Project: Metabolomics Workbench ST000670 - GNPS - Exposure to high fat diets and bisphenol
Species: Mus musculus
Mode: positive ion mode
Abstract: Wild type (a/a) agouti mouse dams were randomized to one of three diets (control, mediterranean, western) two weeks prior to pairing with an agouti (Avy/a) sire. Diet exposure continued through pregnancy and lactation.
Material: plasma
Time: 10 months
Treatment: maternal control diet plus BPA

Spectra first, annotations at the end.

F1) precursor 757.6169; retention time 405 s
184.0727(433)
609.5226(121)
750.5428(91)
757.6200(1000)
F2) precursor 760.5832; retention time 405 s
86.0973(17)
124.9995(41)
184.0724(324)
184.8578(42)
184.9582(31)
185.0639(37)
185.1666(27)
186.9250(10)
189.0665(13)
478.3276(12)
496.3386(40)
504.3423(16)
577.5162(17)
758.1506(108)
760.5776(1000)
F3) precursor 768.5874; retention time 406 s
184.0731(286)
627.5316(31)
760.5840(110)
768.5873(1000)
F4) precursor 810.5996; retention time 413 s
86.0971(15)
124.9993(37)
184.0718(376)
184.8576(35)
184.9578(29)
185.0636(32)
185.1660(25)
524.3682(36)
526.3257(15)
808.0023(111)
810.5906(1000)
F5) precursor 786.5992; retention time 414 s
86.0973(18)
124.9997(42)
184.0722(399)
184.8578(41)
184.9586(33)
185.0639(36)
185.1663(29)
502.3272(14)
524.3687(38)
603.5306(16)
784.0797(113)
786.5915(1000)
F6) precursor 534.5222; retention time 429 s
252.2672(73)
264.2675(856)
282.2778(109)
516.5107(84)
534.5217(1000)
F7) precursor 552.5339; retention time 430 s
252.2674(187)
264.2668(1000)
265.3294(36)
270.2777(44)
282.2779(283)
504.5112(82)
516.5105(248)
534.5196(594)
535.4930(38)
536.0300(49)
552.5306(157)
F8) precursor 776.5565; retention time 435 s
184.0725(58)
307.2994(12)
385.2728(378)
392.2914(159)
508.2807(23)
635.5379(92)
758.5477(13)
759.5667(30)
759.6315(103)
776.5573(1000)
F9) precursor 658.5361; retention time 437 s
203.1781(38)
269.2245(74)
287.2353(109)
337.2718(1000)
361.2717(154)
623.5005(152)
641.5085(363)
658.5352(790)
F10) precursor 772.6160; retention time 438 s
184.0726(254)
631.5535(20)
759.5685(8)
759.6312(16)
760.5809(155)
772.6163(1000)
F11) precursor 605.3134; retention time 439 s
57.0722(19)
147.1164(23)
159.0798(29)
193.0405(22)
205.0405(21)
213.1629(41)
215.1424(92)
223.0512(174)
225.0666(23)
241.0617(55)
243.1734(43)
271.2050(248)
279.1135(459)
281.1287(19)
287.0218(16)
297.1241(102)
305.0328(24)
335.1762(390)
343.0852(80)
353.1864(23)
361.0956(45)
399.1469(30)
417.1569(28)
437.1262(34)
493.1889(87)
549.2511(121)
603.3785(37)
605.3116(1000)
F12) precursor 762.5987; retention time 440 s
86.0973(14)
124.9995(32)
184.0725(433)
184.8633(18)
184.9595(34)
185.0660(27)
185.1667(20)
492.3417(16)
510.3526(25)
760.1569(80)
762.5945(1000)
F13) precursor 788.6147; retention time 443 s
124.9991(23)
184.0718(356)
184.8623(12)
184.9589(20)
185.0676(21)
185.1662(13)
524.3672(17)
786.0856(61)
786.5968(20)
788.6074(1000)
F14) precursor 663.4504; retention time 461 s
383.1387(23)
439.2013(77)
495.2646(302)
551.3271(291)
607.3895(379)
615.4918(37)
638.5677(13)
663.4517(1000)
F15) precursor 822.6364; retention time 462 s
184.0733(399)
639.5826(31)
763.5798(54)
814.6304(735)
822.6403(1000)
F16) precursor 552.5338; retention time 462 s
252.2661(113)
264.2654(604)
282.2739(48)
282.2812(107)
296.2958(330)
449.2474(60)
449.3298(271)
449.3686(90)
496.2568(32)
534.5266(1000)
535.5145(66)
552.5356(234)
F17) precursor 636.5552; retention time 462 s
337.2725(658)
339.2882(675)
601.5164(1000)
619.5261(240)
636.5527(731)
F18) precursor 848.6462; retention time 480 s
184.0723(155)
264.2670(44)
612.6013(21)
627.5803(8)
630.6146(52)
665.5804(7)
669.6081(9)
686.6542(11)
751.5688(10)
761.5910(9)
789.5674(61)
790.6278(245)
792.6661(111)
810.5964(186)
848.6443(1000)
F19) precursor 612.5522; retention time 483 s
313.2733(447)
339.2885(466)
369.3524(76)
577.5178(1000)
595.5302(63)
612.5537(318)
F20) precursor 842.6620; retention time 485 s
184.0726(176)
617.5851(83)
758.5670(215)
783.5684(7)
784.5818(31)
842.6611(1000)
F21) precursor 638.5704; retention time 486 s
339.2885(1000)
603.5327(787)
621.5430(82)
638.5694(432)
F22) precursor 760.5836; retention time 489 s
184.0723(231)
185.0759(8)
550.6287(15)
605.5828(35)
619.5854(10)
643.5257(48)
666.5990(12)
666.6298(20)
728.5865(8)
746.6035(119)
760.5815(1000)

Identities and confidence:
F1 (757.6169): SM 38:2;O2, C43H85N2O6P, [M+H]+; sphingomyelin by its class-specific fragments.
Peak formulas, by exact mass: 757.6200 C43H86N2O6P+ (precursor) | 184.0727 C5H15NO4P+
F2 (760.5832): Lipid: PC 34:1 (C42H82NO8P, [M+H]+).
Peak formulas, by exact mass: 760.5776 C42H83NO8P+ (precursor) | 577.5162 C37H69O4+ | 504.3423 C26H51NO6P+ | 496.3386 C24H51NO7P+ | 184.0724 C5H15NO4P+ | 124.9995 C2H6O4P+ | 86.0973 C5H12N+
F3 (768.5874): ether phosphatidylcholine; PC O-36:4; C44H82NO7P; [M+H]+.
Peak formulas, by exact mass: 768.5873 C44H83NO7P+ (precursor) | 627.5316 C41H71O4+ | 184.0731 C5H15NO4P+
F4 (810.5996): [M+H]+ of PC 38:4, C46H84NO8P (rule-based lipid annotation).
Peak formulas, by exact mass: 810.5906 C46H85NO8P+ (precursor) | 526.3257 C28H49NO6P+ | 524.3682 C26H55NO7P+ | 184.0718 C5H15NO4P+ | 124.9993 C2H6O4P+ | 86.0971 C5H12N+
F5 (786.5992): Lipid: PC 36:2 (C44H84NO8P, [M+H]+).
Peak formulas, by exact mass: 786.5915 C44H85NO8P+ (precursor) | 603.5306 C39H71O4+ | 524.3687 C26H55NO7P+ | 184.0722 C5H15NO4P+ | 124.9997 C2H6O4P+ | 86.0973 C5H12N+
F6 (534.5222): Composition C35H68NO2+; not identified further. Likely class: Sphingolipids. Confidence 1.00.
Peak formulas, by exact mass: 534.5217 C35H68NO2+ (precursor) | 516.5107 C35H66NO+ | 282.2778 C18H36NO+ | 264.2675 C18H34N+ | 252.2672 C17H34N+
F7 (552.5339): Level 3: Cer 18:1;O2/17:0 | C35H69NO3 | [M+H]+.
Peak formulas, by exact mass: 552.5306 C35H70NO3+ (precursor) | 534.5196 C35H68NO2+ | 516.5105 C35H66NO+ | 504.5112 C34H66NO+ | 282.2779 C18H36NO+ | 270.2777 C17H36NO+ | 264.2668 C18H34N+ | 252.2674 C17H34N+
F8 (776.5565): Composition C45H79NO7P+; not identified further. Likely class: Glycerophospholipids.
Peak formulas, by exact mass: 776.5573 C45H79NO7P+ (precursor) | 635.5379 C43H71O3+ | 508.2807 C27H43NO6P+ | 184.0725 C5H15NO4P+
F9 (658.5361): Level 3: DG 18:2_20:4 | C41H68O5 | [M+NH4]+.
Peak formulas, by exact mass: 658.5352 C41H72NO5+ (precursor) | 641.5085 C41H69O5+ | 623.5005 C41H67O4+ | 361.2717 C23H37O3+ | 337.2718 C21H37O3+ | 287.2353 C20H31O+ | 269.2245 C20H29+
F10 (772.6160): Lipid: PC O-36:2 (C44H86NO7P, [M+H]+).
Peak formulas, by exact mass: 772.6163 C44H87NO7P+ (precursor) | 184.0726 C5H15NO4P+
F11 (605.3134): Tentative: Bis (2,4-di-tert-butylphenyl) pentaerythritol diphosphite (C33H50O6P2, [M+H]+), CC(C)(C)c1ccc(OP2OCC3(CO2)COP(Oc2ccc(C(C)(C)C)cc2C(C)(C)C)OC3)c(C(C)(C)C)c1, or a close isomer.
Peak formulas, by exact mass: 605.3116 C33H51O6P2+ (precursor) | 279.1135 C15H20O3P+ | 271.2050 C19H27O+ | 243.1734 C17H23O+ | 223.0512 C11H12O3P+ | 215.1424 C15H19O+ | 213.1629 C16H21+ | 159.0798 C11H11O+
F12 (762.5987): Lipid: PC 34:0 (C42H84NO8P, [M+H]+).
Peak formulas, by exact mass: 762.5945 C42H85NO8P+ (precursor) | 510.3526 C25H53NO7P+ | 184.0725 C5H15NO4P+ | 124.9995 C2H6O4P+
F13 (788.6147): Lipid: PC 36:1 (C44H86NO8P, [M+H]+). Only the total of carbons and double bonds is known.
Peak formulas, by exact mass: 788.6074 C44H87NO8P+ (precursor) | 524.3672 C26H55NO7P+ | 184.0718 C5H15NO4P+ | 124.9991 C2H6O4P+
F14 (663.4504): Level 2: Tris(2,4-di-tert-butylphenyl)phosphate | C42H63O4P | [M+H]+ | CC(C)(C)c1ccc(OP(=O)(Oc2ccc(C(C)(C)C)cc2C(C)(C)C)Oc2ccc(C(C)(C)C)cc2C(C)(C)C)c(C(C)(C)C)c1.
Peak formulas, by exact mass: 663.4517 C42H64O4P+ (precursor) | 607.3895 C38H56O4P+ | 551.3271 C34H48O4P+ | 495.2646 C30H40O4P+ | 439.2013 C26H32O4P+ | 383.1387 C22H24O4P+
F15 (822.6364): ether phosphatidylcholine; PC O-40:5; C48H88NO7P; [M+H]+. Only the total of carbons and double bonds is known.
Peak formulas, by exact mass: 822.6403 C48H89NO7P+ (precursor) | 184.0733 C5H15NO4P+
F16 (552.5338): [M+H]+ of Cer 18:1;O2/17:0, C35H69NO3 (rule-based lipid annotation).
Peak formulas, by exact mass: 552.5356 C35H70NO3+ (precursor) | 534.5266 C35H68NO2+ | 296.2958 C19H38NO+
F17 (636.5552): Lipid: DG 18:1_18:2 (C39H70O5, [M+NH4]+).
Peak formulas, by exact mass: 636.5527 C39H74NO5+ (precursor) | 619.5261 C39H71O5+ | 601.5164 C39H69O4+ | 339.2882 C21H39O3+ | 337.2725 C21H37O3+
F18 (848.6462): Lipid: PC O-42:6 (C50H90NO7P, [M+H]+).
Peak formulas, by exact mass: 848.6443 C50H91NO7P+ (precursor) | 630.6146 C42H80NO2+ | 264.2670 C18H34N+ | 184.0723 C5H15NO4P+
F19 (612.5522): Level 3: DG 16:0_18:1 | C37H70O5 | [M+NH4]+.
Peak formulas, by exact mass: 612.5537 C37H74NO5+ (precursor) | 595.5302 C37H71O5+ | 577.5178 C37H69O4+ | 339.2885 C21H39O3+ | 313.2733 C19H37O3+
F20 (842.6620): PC 40:2, C48H92NO8P, [M+H]+; phosphatidylcholine by its class-specific fragments.
Peak formulas, by exact mass: 842.6611 C48H93NO8P+ (precursor) | 784.5818 C44H83NO8P+ | 758.5670 C42H81NO8P+ | 617.5851 C41H77O3+ | 184.0726 C5H15NO4P+
F21 (638.5704): Fragments are those of a diacylglycerol. Mass fits DG 18:1_18:1, C39H72O5, as [M+NH4]+.
Peak formulas, by exact mass: 638.5694 C39H76NO5+ (precursor) | 621.5430 C39H73O5+ | 603.5327 C39H71O4+ | 339.2885 C21H39O3+
F22 (760.5836): Level 3: PC 34:1 | C42H82NO8P | [M+H]+.
Peak formulas, by exact mass: 760.5815 C42H83NO8P+ (precursor) | 666.5990 C41H80NO5+ | 643.5257 C41H71O5+ | 605.5828 C40H77O3+ | 550.6287 C38H80N+ | 184.0723 C5H15NO4P+
